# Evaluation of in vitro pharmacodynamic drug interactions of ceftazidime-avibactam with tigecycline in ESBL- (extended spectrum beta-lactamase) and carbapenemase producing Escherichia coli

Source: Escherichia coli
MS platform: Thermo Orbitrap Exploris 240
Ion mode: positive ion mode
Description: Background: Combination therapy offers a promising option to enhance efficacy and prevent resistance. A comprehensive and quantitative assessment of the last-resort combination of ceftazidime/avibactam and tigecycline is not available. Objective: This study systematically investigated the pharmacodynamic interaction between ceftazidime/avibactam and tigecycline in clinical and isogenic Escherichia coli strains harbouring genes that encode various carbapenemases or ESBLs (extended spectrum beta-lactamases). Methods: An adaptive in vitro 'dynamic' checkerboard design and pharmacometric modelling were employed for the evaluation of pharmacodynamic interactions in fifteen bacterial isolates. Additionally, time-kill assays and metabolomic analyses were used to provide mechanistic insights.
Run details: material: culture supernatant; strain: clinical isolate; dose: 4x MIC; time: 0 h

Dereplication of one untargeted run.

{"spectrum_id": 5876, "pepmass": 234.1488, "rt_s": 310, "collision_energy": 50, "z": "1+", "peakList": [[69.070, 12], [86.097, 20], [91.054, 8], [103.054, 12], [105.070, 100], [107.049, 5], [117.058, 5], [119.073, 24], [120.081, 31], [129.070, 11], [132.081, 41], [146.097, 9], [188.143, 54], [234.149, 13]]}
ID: The ion is C14H20NO2+. Estimated probability 1.00.
Fragment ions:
69.070 = C5H9+
86.097 = C5H12N+
91.054 = C7H7+
103.054 = C8H7+
105.070 = C8H9+
107.049 = C7H7O+
119.073 = C8H9N+•
120.081 = C8H10N+
129.070 = C10H9+
132.081 = C9H10N+
146.097 = C10H12N+
188.143 = C13H18N+
234.149 = precursor

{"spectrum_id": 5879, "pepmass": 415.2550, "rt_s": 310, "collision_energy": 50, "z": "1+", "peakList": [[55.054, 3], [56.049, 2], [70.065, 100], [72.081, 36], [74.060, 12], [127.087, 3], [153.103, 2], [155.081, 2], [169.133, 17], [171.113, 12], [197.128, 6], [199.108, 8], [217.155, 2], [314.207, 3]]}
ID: Likely formula C19H34N4O6 ([M+H]+, ion C19H35N4O6+). Likely class: Polypeptides. Estimated probability 1.00.
Structure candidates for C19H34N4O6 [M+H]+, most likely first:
CC(C)C(NC(=O)C(NC(=O)C1CCCN1C(=O)C(N)C(C)O)C(C)C)C(=O)O (in silico) 21%
not listed 79%
Fragment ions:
70.065 = C4H8N+
72.081 = C4H10N+
74.060 = C3H8NO+
169.133 = C9H17N2O+
171.113 = C8H15N2O2+
197.128 = C10H17N2O2+
199.108 = C9H15N2O3+

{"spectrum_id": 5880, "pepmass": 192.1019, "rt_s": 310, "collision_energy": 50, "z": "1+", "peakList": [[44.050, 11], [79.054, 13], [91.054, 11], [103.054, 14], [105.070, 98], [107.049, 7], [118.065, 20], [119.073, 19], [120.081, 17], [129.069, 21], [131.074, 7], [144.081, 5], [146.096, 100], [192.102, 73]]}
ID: The ion is C11H14NO2+. Estimated probability 1.00.
Fragment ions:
44.050 = C2H6N+
79.054 = C6H7+
91.054 = C7H7+
103.054 = C8H7+
105.070 = C8H9+
107.049 = C7H7O+
118.065 = C8H8N+
119.073 = C8H9N+•
120.081 = C8H10N+
129.069 = C10H9+
144.081 = C10H10N+
146.096 = C10H12N+
192.102 = precursor

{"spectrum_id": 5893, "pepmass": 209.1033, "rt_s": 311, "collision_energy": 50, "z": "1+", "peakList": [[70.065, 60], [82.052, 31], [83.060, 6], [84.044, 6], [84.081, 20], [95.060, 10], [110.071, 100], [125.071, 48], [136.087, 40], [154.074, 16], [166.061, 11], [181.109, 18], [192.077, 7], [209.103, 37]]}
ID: The ion is C9H13N4O2+. Likely class: Carboxylic acids and derivatives. Estimated probability 0.99.
Fragment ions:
70.065 = C4H8N+
83.060 = C4H7N2+
84.044 = C4H6NO+
84.081 = C5H10N+
95.060 = C5H7N2+
110.071 = C5H8N3+
125.071 = C6H9N2O+
136.087 = C7H10N3+
154.074 = C7H10N2O2+•
166.061 = C7H8N3O2+
181.109 = C8H13N4O+
192.077 = C9H10N3O2+
209.103 = precursor

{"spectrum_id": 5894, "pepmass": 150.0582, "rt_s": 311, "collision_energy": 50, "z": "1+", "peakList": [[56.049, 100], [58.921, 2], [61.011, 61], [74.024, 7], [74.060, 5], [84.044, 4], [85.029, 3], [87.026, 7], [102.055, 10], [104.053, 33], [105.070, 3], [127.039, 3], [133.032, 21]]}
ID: Methionine, C5H11NO2S, [M+H]+, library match (level 2). SMILES CSCCC(N)C(=O)O.
Fragment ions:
56.049 = C3H6N+
61.011 = C2H5S+
74.024 = C2H4NO2+
74.060 = C3H8NO+
84.044 = C4H6NO+
85.029 = C4H5O2+
87.026 = C4H7S+
102.055 = C4H8NO2+
104.053 = C4H10NS+
133.032 = C5H9O2S+

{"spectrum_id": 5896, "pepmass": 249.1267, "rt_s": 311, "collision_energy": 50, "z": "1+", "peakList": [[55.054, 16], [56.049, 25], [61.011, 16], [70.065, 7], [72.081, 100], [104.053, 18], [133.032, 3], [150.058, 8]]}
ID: C10H20N2O3S, [M+H]+: NC(C(=O)NC(CCSC)C(=O)O)C(C)C or an isomer (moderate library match). (Organic acids and derivatives / Carboxylic acids and derivatives).
Fragment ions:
55.054 = C4H7+
56.049 = C3H6N+
70.065 = C4H8N+
72.081 = C4H10N+
104.053 = C4H10NS+
133.032 = C5H9O2S+
150.058 = C5H12NO2S+

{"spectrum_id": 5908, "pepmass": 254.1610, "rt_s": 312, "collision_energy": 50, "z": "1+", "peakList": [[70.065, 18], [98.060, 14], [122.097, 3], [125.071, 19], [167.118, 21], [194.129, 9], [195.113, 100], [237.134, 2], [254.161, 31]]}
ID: The ion is C11H20N5O2+. Likely class: Carboxylic acids and derivatives. Estimated probability 1.00.
Fragment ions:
70.065 = C4H8N+
98.060 = C5H8NO+
125.071 = C6H9N2O+
167.118 = C9H15N2O+
194.129 = C10H16N3O+
195.113 = C10H15N2O2+
254.161 = precursor

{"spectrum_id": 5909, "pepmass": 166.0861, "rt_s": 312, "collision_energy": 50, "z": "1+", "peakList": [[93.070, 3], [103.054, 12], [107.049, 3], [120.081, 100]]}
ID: Phenylalanine, C9H11NO2, [M+H]+, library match (level 2). SMILES NC(Cc1ccccc1)C(=O)O.
Fragment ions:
93.070 = C7H9+
103.054 = C8H7+
107.049 = C7H7O+
120.081 = C8H10N+

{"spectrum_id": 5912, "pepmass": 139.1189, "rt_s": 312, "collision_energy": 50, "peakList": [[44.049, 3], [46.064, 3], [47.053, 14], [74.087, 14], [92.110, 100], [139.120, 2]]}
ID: No confident match or formula.

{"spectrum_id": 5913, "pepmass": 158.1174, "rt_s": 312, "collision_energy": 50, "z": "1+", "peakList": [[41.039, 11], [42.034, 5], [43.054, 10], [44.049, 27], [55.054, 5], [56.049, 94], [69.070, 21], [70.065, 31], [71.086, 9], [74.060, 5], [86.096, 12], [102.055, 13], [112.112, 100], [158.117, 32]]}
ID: Level 3: related to the [M+H]+ ion of tert-leucine, CC(C)(C)C(N)C(=O)O, with +C2H2 (+26.0157 Da). That gives C8H15NO2 ([M+H]+). Likely change: C2H2 more (two carbons and a double bond). The link is tentative.
Fragment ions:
41.039 = C3H5+
42.034 = C2H4N+
44.049 = C2H6N+
56.049 = C3H6N+
69.070 = C5H9+
70.065 = C4H8N+
86.096 = C5H12N+
112.112 = C7H14N+
158.117 = precursor

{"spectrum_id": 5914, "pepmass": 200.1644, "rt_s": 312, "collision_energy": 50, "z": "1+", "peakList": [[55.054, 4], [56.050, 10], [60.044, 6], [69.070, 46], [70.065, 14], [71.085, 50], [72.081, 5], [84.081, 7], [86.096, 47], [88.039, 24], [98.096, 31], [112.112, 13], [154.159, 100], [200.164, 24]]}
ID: Likely formula C11H21NO2 ([M+H]+, ion C11H22NO2+). Estimated probability 0.75.
Fragment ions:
55.054 = C4H7+
56.050 = C3H6N+
60.044 = C2H6NO+
69.070 = C5H9+
70.065 = C4H8N+
71.085 = C5H11+
72.081 = C4H10N+
84.081 = C5H10N+
86.096 = C5H12N+
88.039 = C3H6NO2+
98.096 = C6H12N+
112.112 = C7H14N+
154.159 = C10H20N+
200.164 = precursor

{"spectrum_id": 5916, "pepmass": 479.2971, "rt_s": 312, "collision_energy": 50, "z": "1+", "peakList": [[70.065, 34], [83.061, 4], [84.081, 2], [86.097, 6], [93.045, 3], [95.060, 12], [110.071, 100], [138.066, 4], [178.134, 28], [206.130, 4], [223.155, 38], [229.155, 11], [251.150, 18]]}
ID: The ion is C23H39N6O5+. Likely class: Polypeptides. Estimated probability 1.00.
Fragment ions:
70.065 = C4H8N+
83.061 = C4H7N2+
86.097 = C5H12N+
95.060 = C5H7N2+
110.071 = C5H8N3+
178.134 = C10H16N3+
206.130 = C11H16N3O+
223.155 = C11H19N4O+
229.155 = C11H21N2O3+
251.150 = C12H19N4O2+

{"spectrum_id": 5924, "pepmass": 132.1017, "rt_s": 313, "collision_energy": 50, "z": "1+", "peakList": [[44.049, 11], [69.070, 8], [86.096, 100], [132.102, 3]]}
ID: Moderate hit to Leucine, CC(C)CC(N)C(=O)O; C6H13NO2 as [M+H]+. The formula is firmer than the structure. The isomer Norleucine (CCCCC(N)C(=O)O) fits about as well.
Fragment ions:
44.049 = C2H6N+
69.070 = C5H9+
86.096 = C5H12N+
132.102 = precursor

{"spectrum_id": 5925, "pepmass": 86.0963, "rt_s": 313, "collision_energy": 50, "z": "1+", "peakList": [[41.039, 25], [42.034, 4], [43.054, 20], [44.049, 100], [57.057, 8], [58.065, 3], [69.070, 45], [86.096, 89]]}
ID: The ion is C5H12N+. May be an in-source fragment. Estimated probability 1.00.
Fragment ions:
41.039 = C3H5+
42.034 = C2H4N+
43.054 = C3H7+
44.049 = C2H6N+
69.070 = C5H9+
86.096 = precursor

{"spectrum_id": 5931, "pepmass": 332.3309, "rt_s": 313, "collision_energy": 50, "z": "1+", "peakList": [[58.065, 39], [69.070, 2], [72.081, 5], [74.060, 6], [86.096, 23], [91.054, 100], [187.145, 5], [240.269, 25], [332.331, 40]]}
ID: The ion is C23H42N+. Likely class: Benzene and substituted derivatives. Estimated probability 1.00.
Fragment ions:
58.065 = C3H8N+
72.081 = C4H10N+
86.096 = C5H12N+
91.054 = C7H7+
240.269 = C16H34N+
332.331 = precursor

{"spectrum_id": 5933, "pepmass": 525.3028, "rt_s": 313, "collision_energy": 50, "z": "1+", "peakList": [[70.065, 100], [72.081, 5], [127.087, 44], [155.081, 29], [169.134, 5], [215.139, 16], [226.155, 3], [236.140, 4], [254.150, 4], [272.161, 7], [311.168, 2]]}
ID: The ion is C24H41N6O7+. Likely class: Polypeptides. Estimated probability 0.99.
Fragment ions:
70.065 = C4H8N+
72.081 = C4H10N+
127.087 = C6H11N2O+
155.081 = C7H11N2O2+
169.134 = C9H17N2O+
215.139 = C10H19N2O3+
236.140 = C12H18N3O2+
254.150 = C12H20N3O3+
272.161 = C12H22N3O4+

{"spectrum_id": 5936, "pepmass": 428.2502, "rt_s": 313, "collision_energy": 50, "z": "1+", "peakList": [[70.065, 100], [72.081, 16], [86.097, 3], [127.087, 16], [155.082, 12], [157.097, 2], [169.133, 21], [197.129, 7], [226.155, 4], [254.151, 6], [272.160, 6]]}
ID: Likely formula C19H33N5O6 ([M+H]+, ion C19H34N5O6+). Likely class: Polypeptides. Estimated probability 1.00.
Structure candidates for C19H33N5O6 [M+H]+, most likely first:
CC(C)C(N)C(=O)NCC(=O)N1CCCC1C(=O)NC(C(=O)NCC(=O)O)C(C)C (in silico) 15%
CC(C)C(N)C(=O)N1CCCC1C(=O)NCC(=O)NC(C(=O)NCC(=O)O)C(C)C 10%
not listed 75%
Fragment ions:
70.065 = C4H8N+
72.081 = C4H10N+
127.087 = C6H11N2O+
155.082 = C7H11N2O2+
169.133 = C9H17N2O+
197.129 = C10H17N2O2+
254.151 = C12H20N3O3+
272.160 = C12H22N3O4+

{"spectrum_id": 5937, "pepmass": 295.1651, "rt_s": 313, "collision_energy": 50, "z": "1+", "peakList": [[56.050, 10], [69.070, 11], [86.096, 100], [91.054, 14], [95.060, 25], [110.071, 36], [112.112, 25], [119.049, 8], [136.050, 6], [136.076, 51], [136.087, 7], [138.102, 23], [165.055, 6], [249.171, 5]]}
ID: H-Leu-Tyr-OH, CC(C)CC(N)C(=O)NC(Cc1ccc(O)cc1)C(=O)O or a close isomer (C15H22N2O4, [M+H]+). Likely class: Carboxylic acids and derivatives. Estimated probability 0.90.
Structure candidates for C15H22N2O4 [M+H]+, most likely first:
H-Leu-Tyr-OH, CC(C)CC(N)C(=O)NC(Cc1ccc(O)cc1)C(=O)O 29%
Ile-Tyr, CCC(C)C(N)C(=O)NC(Cc1ccc(O)cc1)C(=O)O 14%
not listed 57%
Fragment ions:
56.050 = C3H6N+
69.070 = C5H9+
86.096 = C5H12N+
91.054 = C7H7+
95.060 = C5H7N2+
112.112 = C7H14N+
119.049 = C8H7O+
136.076 = C8H10NO+
165.055 = C9H9O3+

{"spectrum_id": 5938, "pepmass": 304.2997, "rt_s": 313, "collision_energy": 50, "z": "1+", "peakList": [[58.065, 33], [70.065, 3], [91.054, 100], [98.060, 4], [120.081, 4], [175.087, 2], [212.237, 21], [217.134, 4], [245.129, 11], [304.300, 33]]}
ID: The ion is C21H38N+. Likely class: Benzene and substituted derivatives. Estimated probability 1.00.
Fragment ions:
58.065 = C3H8N+
91.054 = C7H7+
212.237 = C14H30N+
304.300 = precursor

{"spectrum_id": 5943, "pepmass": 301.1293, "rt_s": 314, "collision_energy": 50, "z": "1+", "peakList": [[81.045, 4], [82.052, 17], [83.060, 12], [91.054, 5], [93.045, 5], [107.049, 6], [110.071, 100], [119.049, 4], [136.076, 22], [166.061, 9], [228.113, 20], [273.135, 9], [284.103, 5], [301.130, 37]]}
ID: Likely formula C15H16N4O3 ([M+H]+, ion C15H17N4O3+). Likely class: Carboxylic acids and derivatives. Estimated probability 0.93.
Structure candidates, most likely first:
O=C1NC(Cc2cnc[nH]2)C(=O)NC1Cc1ccc(O)cc1 as [M+H]+ (in silico) 19%
YH dipeptide, NC(Cc1ccc(O)cc1)C(=O)NC(Cc1cnc[nH]1)C(=O)O as [M+H-H2O]+ 5%
not listed 76%
Fragment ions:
81.045 = C4H5N2+
83.060 = C4H7N2+
91.054 = C7H7+
93.045 = C5H5N2+
107.049 = C7H7O+
110.071 = C5H8N3+
119.049 = C8H7O+
136.076 = C8H10NO+
166.061 = C7H8N3O2+
228.113 = C13H14N3O+
273.135 = C14H17N4O2+
284.103 = C15H14N3O3+
301.130 = precursor

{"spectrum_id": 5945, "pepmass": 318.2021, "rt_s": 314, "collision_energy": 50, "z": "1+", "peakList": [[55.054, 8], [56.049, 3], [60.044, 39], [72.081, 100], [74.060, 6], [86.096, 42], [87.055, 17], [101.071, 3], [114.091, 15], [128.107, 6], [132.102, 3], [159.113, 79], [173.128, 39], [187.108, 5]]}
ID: Likely formula C14H27N3O5 ([M+H]+, ion C14H28N3O5+). Estimated probability 1.00.
Structure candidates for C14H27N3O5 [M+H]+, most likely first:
Ser-Val-Leu, CC(C)CC(NC(=O)C(NC(=O)C(N)CO)C(C)C)C(=O)O 12%
Ser-Leu-Val, CC(C)CC(NC(=O)C(N)CO)C(=O)NC(C(=O)O)C(C)C 6%
Ser-Val-Ile, CCC(C)C(NC(=O)C(NC(=O)C(N)CO)C(C)C)C(=O)O 4%
not listed 78%
Fragment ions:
55.054 = C4H7+
60.044 = C2H6NO+
72.081 = C4H10N+
74.060 = C3H8NO+
86.096 = C5H12N+
87.055 = C3H7N2O+
114.091 = C6H12NO+
128.107 = C7H14NO+
159.113 = C7H15N2O2+
173.128 = C8H17N2O2+
187.108 = C8H15N2O3+

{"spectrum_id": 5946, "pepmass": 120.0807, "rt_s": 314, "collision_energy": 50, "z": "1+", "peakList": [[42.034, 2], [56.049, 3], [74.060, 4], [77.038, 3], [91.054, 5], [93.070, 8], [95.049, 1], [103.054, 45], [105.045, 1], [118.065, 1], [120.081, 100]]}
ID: The ion is C8H10N+. May be an in-source fragment. Estimated probability 1.00.
Fragment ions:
56.049 = C3H6N+
77.038 = C6H5+
91.054 = C7H7+
93.070 = C7H9+
103.054 = C8H7+
120.081 = precursor

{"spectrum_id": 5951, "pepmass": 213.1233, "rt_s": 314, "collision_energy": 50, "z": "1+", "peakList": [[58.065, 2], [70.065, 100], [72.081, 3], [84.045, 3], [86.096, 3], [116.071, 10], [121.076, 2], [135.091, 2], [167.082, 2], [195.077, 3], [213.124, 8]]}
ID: The ion is C10H17N2O3+. Likely class: Carboxylic acids and derivatives. May be an in-source fragment. Estimated probability 1.00.
Fragment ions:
70.065 = C4H8N+
116.071 = C5H10NO2+
213.124 = precursor

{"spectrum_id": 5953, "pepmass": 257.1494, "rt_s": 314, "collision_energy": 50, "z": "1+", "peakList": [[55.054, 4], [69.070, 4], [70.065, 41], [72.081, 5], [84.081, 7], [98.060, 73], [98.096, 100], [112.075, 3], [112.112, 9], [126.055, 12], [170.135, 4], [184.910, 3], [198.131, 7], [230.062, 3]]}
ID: The ion is C12H21N2O4+. Likely class: Carboxylic acids and derivatives. Estimated probability 0.90.
Structure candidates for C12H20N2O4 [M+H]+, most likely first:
CCC(C)C(NC(=O)C1CCCN1C=O)C(=O)O (in silico) 6%
CC(C)CC(NC(=O)C1CCCN1C=O)C(=O)O (in silico) 4%
not listed 90%
Fragment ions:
70.065 = C4H8N+
72.081 = C4H10N+
84.081 = C5H10N+
98.060 = C5H8NO+
98.096 = C6H12N+
112.112 = C7H14N+
126.055 = C6H8NO2+

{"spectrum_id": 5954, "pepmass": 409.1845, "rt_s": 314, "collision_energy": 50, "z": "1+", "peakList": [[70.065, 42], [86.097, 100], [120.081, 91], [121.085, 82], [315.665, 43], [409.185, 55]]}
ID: Likely formula C17H30N4O5 ([M+K]+, ion C17H30KN4O5+). Likely class: Polypeptides. Another ion of the same compound would help confirm this. Estimated probability 0.91.
Fragment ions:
70.065 = C4H8N+
86.097 = C5H12N+
120.081 = C8H10N+
409.185 = precursor

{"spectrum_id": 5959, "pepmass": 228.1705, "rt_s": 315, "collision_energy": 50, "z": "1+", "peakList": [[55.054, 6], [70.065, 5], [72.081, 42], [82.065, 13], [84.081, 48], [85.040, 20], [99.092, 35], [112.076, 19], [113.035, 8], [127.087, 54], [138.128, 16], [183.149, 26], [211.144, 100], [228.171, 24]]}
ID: The ion is C11H22N3O2+. Likely class: Carboxylic acids and derivatives. Estimated probability 0.97.
Fragment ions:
55.054 = C4H7+
70.065 = C4H8N+
72.081 = C4H10N+
82.065 = C5H8N+
84.081 = C5H10N+
85.040 = C3H5N2O+
99.092 = C5H11N2+
112.076 = C6H10NO+
113.035 = C4H5N2O2+
127.087 = C6H11N2O+
138.128 = C9H16N+
183.149 = C10H19N2O+
211.144 = C11H19N2O2+
228.171 = precursor

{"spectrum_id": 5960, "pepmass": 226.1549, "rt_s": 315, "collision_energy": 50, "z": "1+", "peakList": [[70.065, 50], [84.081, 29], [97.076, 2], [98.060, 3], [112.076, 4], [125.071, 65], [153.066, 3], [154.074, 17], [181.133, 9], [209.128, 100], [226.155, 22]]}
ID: Likely formula C11H19N3O2 ([M+H]+, ion C11H20N3O2+). Likely class: Carboxylic acids and derivatives. Estimated probability 0.83.
Structure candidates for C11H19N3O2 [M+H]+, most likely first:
NCCCCC1NC(=O)C2CCCN2C1=O 30%
not listed 70%
Fragment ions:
70.065 = C4H8N+
84.081 = C5H10N+
112.076 = C6H10NO+
125.071 = C6H9N2O+
154.074 = C7H10N2O2+•
181.133 = C10H17N2O+
209.128 = C11H17N2O2+
226.155 = precursor

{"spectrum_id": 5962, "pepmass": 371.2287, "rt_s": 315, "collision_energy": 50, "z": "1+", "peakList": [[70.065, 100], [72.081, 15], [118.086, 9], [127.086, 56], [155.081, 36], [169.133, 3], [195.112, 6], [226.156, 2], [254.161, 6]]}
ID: Likely formula C17H30N4O5 ([M+H]+, ion C17H31N4O5+). Likely class: Polypeptides. Estimated probability 1.00.
Structure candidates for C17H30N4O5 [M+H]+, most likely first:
CC(C)C(NC(=O)C(NC(=O)C1CCCN1C(=O)CN)C(C)C)C(=O)O (in silico) 22%
not listed 78%
Fragment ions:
70.065 = C4H8N+
72.081 = C4H10N+
118.086 = C5H12NO2+
127.086 = C6H11N2O+
155.081 = C7H11N2O2+
195.112 = C10H15N2O2+

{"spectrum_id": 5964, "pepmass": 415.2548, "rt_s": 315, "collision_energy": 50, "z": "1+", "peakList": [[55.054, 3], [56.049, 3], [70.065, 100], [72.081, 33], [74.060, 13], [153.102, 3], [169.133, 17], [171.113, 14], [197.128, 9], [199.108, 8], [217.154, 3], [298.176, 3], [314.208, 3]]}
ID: Likely formula C19H34N4O6 ([M+H]+, ion C19H35N4O6+). Estimated probability 1.00.
Structure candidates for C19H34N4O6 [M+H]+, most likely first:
CC(C)C(NC(=O)C(NC(=O)C1CCCN1C(=O)C(N)C(C)O)C(C)C)C(=O)O (in silico) 21%
not listed 79%
Fragment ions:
70.065 = C4H8N+
72.081 = C4H10N+
74.060 = C3H8NO+
169.133 = C9H17N2O+
171.113 = C8H15N2O2+
197.128 = C10H17N2O2+
199.108 = C9H15N2O3+

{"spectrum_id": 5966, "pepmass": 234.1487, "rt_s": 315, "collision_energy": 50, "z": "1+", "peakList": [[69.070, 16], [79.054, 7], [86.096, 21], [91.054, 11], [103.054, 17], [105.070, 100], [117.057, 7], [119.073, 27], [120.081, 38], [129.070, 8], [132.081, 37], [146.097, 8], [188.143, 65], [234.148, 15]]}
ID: The ion is C14H20NO2+. Estimated probability 1.00.
Fragment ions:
69.070 = C5H9+
79.054 = C6H7+
86.096 = C5H12N+
91.054 = C7H7+
103.054 = C8H7+
105.070 = C8H9+
119.073 = C8H9N+•
120.081 = C8H10N+
129.070 = C10H9+
132.081 = C9H10N+
146.097 = C10H12N+
188.143 = C13H18N+
234.148 = precursor

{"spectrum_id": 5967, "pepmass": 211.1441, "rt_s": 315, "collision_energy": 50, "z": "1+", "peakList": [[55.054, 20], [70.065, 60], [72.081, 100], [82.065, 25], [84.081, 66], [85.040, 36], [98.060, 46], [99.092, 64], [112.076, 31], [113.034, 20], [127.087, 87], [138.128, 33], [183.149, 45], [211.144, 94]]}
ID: Likely formula C11H18N2O2 ([M+H]+, ion C11H19N2O2+). Likely class: Carboxylic acids and derivatives. Estimated probability 0.95.
Fragment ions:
55.054 = C4H7+
70.065 = C4H8N+
72.081 = C4H10N+
82.065 = C5H8N+
84.081 = C5H10N+
85.040 = C3H5N2O+
98.060 = C5H8NO+
99.092 = C5H11N2+
112.076 = C6H10NO+
113.034 = C4H5N2O2+
127.087 = C6H11N2O+
138.128 = C9H16N+
183.149 = C10H19N2O+
211.144 = precursor

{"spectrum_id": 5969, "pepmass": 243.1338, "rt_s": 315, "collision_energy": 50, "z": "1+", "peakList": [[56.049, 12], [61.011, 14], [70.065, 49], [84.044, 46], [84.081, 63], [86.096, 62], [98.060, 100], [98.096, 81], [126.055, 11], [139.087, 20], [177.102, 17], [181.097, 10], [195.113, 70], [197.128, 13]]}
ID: The ion is C11H19N2O4+. Estimated probability 0.99.
Fragment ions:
56.049 = C3H6N+
70.065 = C4H8N+
84.044 = C4H6NO+
84.081 = C5H10N+
86.096 = C5H12N+
98.060 = C5H8NO+
98.096 = C6H12N+
126.055 = C6H8NO2+
139.087 = C7H11N2O+
177.102 = C10H13N2O+
181.097 = C9H13N2O2+
195.113 = C10H15N2O2+
197.128 = C10H17N2O2+

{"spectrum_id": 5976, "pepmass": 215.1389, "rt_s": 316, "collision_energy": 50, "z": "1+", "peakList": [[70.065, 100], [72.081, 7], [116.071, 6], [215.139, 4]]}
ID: The ion is C10H19N2O3+. Likely class: Carboxylic acids and derivatives. May be an in-source fragment. Estimated probability 1.00.
Fragment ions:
70.065 = C4H8N+
72.081 = C4H10N+
116.071 = C5H10NO2+
215.139 = precursor
